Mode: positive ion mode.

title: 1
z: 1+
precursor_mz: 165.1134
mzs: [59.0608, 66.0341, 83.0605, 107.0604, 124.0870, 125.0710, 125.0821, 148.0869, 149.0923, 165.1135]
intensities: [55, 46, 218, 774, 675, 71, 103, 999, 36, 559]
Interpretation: Ion formula C8H13N4+; adduct and structure open. Eluted at 11.8 min.
Annotated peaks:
59.0608 C2H7N2+ (loss of C6H6N2)
66.0341 C4H4N+ (loss of C4H9N3)
83.0605 C4H7N2+ (loss of C4H6N2)
107.0604 C6H7N2+ (loss of C2H6N2)
124.0870 C6H10N3+ (loss of C2H3N)
125.0821 C5H9N4+ (loss of C3H4)
148.0869 C8H10N3+ (loss of NH3)
165.1135 C8H13N4+ (precursor)

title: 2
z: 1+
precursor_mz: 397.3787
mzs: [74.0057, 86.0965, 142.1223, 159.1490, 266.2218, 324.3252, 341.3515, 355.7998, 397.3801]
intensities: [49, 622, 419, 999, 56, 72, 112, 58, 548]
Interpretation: C24H49N2O2+; most likely C24H48N2O2 as [M+H]+. No structure assigned. Eluted at 7.6 min.
Candidates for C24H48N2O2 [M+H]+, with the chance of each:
CCCCCCCCCCCCCCCC(=O)NCCCCCNC(=O)CC (in silico): 0.13
none of these: 0.87
Annotated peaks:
86.0965 C5H12N+
142.1223 C8H16NO+
159.1490 C8H19N2O+
324.3252 C21H42NO+ (loss of C3H7NO)
341.3515 C21H45N2O+ (loss of C3H4O)
397.3801 C24H49N2O2+ (precursor)

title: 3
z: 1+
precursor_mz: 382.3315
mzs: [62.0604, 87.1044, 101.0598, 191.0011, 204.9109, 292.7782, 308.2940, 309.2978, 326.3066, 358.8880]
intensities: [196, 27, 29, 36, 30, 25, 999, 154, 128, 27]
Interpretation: Ion formula C23H44NO3+; adduct and structure open. Eluted at 8.2 min.
Annotated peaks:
62.0604 C2H8NO+
308.2940 C20H38NO+ (loss of C3H6O2)
326.3066 C20H40NO2+ (loss of C3H4O)

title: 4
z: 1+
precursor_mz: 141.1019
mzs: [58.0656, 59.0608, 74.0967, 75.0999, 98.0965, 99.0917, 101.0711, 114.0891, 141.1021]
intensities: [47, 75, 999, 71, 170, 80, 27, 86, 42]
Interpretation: C7H13N2O+; most likely C7H12N2O as [M+H]+. No structure assigned. Eluted at 11.8 min.
Annotated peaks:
58.0656 C3H8N+ (loss of C4H5NO)
59.0608 C2H7N2+ (loss of C5H6O)
74.0967 C4H12N+ (loss of C3HNO)
98.0965 C6H12N+ (loss of HNCO)
99.0917 C5H11N2+ (loss of C2H2O)
141.1021 C7H13N2O+ (precursor)

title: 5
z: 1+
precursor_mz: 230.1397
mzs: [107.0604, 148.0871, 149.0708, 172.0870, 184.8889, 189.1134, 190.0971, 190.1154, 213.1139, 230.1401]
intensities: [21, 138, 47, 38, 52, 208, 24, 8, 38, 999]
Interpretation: Ion formula C12H16N5+; adduct and structure open. Eluted at 11.8 min.
Annotated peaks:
107.0604 C6H7N2+ (loss of C6H9N3)
148.0871 C8H10N3+ (loss of C4H6N2)
172.0870 C10H10N3+ (loss of C2H6N2)
189.1134 C10H13N4+ (loss of C2H3N)
213.1139 C12H13N4+ (loss of NH3)
230.1401 C12H16N5+ (precursor)

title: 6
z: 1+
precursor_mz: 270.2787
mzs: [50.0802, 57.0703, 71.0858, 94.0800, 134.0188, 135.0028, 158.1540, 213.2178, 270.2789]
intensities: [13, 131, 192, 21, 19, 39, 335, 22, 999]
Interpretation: C17H36NO+; most likely C17H35NO as [M+H]+. No structure assigned. Eluted at 7.7 min.
Candidates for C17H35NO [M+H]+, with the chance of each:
N,N-bis(2-ethylhexyl)formamide, CCCCC(CC)CN(C=O)CC(CC)CCCC: 0.24
N-octylnonanamide, CCCCCCCCNC(=O)CCCCCCCC: 0.06
N,N-dioctylformamide, CCCCCCCCN(C=O)CCCCCCCC: 0.04
none of these: 0.66
Annotated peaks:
57.0703 C4H9+
71.0858 C5H11+ (loss of C12H25NO)
158.1540 C9H20NO+ (loss of C8H16)
270.2789 C17H36NO+ (precursor)

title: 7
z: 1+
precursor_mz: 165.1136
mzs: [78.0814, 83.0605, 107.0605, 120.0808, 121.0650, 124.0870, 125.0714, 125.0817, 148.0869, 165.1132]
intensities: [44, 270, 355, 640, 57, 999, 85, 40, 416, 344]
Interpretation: Ion formula C8H13N4+; adduct and structure open. Eluted at 9.1 min.
Annotated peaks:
83.0605 C4H7N2+ (loss of C4H6N2)
107.0605 C6H7N2+ (loss of C2H6N2)
124.0870 C6H10N3+ (loss of C2H3N)
125.0817 C5H9N4+ (loss of C3H4)
148.0869 C8H10N3+ (loss of NH3)
165.1132 C8H13N4+ (precursor)

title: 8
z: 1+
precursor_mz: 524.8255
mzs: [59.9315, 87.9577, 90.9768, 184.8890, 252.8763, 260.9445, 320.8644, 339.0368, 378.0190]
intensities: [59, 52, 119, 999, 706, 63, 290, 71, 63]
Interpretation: No confident match or formula. Eluted at 7.9 min.

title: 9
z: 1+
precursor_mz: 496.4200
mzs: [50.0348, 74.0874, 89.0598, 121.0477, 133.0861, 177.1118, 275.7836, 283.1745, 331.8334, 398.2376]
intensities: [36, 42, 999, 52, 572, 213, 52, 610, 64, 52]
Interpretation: C26H58NO7+; most likely C26H54O7 as [M+NH4]+. No structure assigned. Eluted at 7.6 min.
Candidates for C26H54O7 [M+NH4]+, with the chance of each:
3,6,9,12,15,18-Hexaoxadotriacontan-1-ol, CCCCCCCCCCCCCCOCCOCCOCCOCCOCCOCCO: 0.30
CCCCCCCCCCCCC(C)OCCOCCOCCOCCOCCOCCO (in silico): 0.07
none of these: 0.63
Annotated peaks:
283.1745 C12H27O7+

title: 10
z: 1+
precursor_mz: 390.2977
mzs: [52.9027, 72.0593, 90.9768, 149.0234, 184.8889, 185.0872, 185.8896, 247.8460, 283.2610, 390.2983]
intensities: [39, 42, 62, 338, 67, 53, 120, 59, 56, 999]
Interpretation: No annotation. Eluted at 7.9 min.

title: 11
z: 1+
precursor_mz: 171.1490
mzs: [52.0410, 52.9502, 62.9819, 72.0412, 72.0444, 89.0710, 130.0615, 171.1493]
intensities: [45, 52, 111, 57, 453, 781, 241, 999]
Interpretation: C9H19N2O+; most likely C9H18N2O as [M+H]+. No structure assigned. Eluted at 8.7 min.
Candidates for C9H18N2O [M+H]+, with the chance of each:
3-Cyclohexyl-1,1-dimethylurea, CN(C)C(=O)NC1CCCCC1: 0.09
N-ethyl-4,4,6-trimethyl-1,3-oxazinan-2-imine, CCN=C1NC(C)(C)CC(C)O1: 0.03
none of these: 0.88
Annotated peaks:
72.0444 C3H6NO+ (loss of C6H13N)
89.0710 C3H9N2O+ (loss of C6H10)
171.1493 C9H19N2O+ (precursor)

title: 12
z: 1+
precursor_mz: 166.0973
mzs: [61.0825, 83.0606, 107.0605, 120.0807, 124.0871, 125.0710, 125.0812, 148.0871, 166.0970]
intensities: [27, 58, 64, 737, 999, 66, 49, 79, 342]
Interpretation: C8H12N3O+; most likely C8H11N3O as [M+H]+. No structure assigned. Eluted at 9.5 min.
Annotated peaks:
83.0606 C4H7N2+ (loss of C4H5NO)
107.0605 C6H7N2+ (loss of C2H5NO)
124.0871 C6H10N3+ (loss of C2H2O)
125.0710 C6H9N2O+ (loss of C2H3N)
148.0871 C8H10N3+ (loss of H2O)
166.0970 C8H12N3O+ (precursor)

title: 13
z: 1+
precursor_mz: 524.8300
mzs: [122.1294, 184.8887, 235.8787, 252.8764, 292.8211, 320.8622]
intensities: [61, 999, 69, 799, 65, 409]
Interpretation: Not annotated. Eluted at 8.4 min.

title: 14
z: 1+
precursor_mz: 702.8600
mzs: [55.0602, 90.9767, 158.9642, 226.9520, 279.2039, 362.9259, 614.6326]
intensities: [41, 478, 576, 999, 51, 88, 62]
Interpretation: No annotation. Eluted at 7.8 min.

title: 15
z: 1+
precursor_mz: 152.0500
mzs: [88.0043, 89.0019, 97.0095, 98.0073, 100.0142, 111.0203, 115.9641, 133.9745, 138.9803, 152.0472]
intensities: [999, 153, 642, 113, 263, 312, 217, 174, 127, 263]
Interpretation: Unknown. Eluted at 8.1 min.

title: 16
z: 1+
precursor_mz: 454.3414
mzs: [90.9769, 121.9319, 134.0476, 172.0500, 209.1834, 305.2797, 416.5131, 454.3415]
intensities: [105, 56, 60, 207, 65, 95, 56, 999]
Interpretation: No annotation. Eluted at 8.3 min.

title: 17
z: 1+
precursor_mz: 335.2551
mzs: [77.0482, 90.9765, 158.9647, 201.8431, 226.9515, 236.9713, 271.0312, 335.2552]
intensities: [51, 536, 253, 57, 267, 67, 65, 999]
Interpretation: No confident match or formula. Eluted at 7.9 min.

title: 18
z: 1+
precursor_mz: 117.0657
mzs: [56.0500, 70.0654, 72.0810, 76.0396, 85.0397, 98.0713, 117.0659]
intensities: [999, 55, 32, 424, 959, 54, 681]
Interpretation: Ion formula C4H9N2O2+; adduct and structure open. Eluted at 11.7 min.
Annotated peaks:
56.0500 C3H6N+ (loss of CH3NO2)
76.0396 C2H6NO2+ (loss of C2H3N)
85.0397 C3H5N2O+ (loss of CH4O)
117.0659 C4H9N2O2+ (precursor)

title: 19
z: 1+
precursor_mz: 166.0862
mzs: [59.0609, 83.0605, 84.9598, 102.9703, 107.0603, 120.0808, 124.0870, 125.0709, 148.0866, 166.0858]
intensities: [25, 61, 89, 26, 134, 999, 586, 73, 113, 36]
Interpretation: [M+H]+ of C9H11NO2: Phenylalanine, NC(Cc1ccccc1)C(=O)O. Eluted at 8.5 min.
Candidates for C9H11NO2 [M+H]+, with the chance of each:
Phenylalanine, NC(Cc1ccccc1)C(=O)O: 0.90
none of these: 0.10
Annotated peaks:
120.0808 C8H10N+ phenylalanine immonium
166.0858 C9H12NO2+ (precursor)

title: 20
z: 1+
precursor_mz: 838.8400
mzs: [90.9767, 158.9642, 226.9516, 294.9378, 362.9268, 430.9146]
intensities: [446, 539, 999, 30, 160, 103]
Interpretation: No annotation. Eluted at 11.8 min.

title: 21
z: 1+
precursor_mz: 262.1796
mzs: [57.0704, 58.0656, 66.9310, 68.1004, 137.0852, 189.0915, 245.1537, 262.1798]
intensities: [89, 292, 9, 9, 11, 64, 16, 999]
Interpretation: Ion formula C16H24NO2+; adduct and structure open. Eluted at 11.7 min.
Annotated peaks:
57.0704 C4H9+
58.0656 C3H8N+
189.0915 C12H13O2+ (loss of C4H11N)
245.1537 C16H21O2+ (loss of NH3)
262.1798 C16H24NO2+ (precursor)

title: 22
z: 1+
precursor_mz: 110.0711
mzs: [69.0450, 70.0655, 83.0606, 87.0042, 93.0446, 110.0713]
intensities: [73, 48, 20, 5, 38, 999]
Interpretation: Ion formula C5H8N3+; adduct and structure open. Eluted at 11.8 min.
Annotated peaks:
69.0450 C3H5N2+ (loss of C2H3N)
70.0655 C4H8N+ (loss of CN2)
83.0606 C4H7N2+ (loss of HCN)
93.0446 C5H5N2+ (loss of NH3)
110.0713 C5H8N3+ (precursor)

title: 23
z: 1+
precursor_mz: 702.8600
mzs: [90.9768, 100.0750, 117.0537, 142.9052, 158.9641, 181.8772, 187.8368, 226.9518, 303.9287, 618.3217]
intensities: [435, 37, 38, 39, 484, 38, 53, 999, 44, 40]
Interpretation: Unknown. Eluted at 9.3 min.

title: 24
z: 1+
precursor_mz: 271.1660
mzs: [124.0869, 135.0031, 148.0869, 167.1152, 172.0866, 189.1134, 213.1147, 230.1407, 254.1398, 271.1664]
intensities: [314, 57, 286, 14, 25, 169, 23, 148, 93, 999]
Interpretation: Best ion formula, uncertain: C14H19N6+. Eluted at 11.8 min.
Annotated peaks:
124.0869 C6H10N3+ (loss of C8H9N3)
148.0869 C8H10N3+ (loss of C6H9N3)
172.0866 C10H10N3+ (loss of C4H9N3)
189.1134 C10H13N4+ (loss of C4H6N2)
230.1407 C12H16N5+ (loss of C2H3N)
254.1398 C14H16N5+ (loss of NH3)
271.1664 C14H19N6+ (precursor)

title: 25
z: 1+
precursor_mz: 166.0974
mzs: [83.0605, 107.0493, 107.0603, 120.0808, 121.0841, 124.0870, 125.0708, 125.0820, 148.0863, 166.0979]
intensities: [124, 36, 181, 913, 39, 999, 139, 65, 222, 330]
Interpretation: C8H12N3O+; most likely C8H11N3O as [M+H]+. No structure assigned. Eluted at 9.0 min.
Candidates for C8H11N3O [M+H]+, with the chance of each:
N-(2,4-diaminophenyl)acetamide, CC(=O)Nc1ccc(N)cc1N: 0.11
none of these: 0.89
Annotated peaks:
83.0605 C4H7N2+ (loss of C4H5NO)
107.0603 C6H7N2+ (loss of C2H5NO)
124.0870 C6H10N3+ (loss of C2H2O)
125.0708 C6H9N2O+ (loss of C2H3N)
148.0863 C8H10N3+ (loss of H2O)
166.0979 C8H12N3O+ (precursor)

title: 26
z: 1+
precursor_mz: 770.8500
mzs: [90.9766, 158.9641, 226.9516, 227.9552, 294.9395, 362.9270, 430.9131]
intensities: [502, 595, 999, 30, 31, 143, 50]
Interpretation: Unknown. Eluted at 11.8 min.

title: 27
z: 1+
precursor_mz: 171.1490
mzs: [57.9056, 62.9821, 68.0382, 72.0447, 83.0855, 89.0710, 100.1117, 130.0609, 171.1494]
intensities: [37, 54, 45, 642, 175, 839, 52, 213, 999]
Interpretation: C9H19N2O+; most likely C9H18N2O as [M+H]+. No structure assigned. Eluted at 8.2 min.
Annotated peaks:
72.0447 C3H6NO+ (loss of C6H13N)
83.0855 C6H11+ (loss of C3H8N2O)
89.0710 C3H9N2O+ (loss of C6H10)
100.1117 C6H14N+ (loss of C3H5NO)
171.1494 C9H19N2O+ (precursor)

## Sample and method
Source: Homo sapiens
Mass spectrometer: Q Exactive
Study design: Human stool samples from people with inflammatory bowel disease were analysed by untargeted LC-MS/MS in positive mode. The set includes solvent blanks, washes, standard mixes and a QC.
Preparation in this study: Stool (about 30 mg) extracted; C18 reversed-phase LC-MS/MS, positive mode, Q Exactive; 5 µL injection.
Sample metadata: material: feces; method: C18 reversed-phase, positive mode, Q Exactive; clinical group: inflammatory bowel disease
Data set: SEED - Hyperbaric
Tags: stool
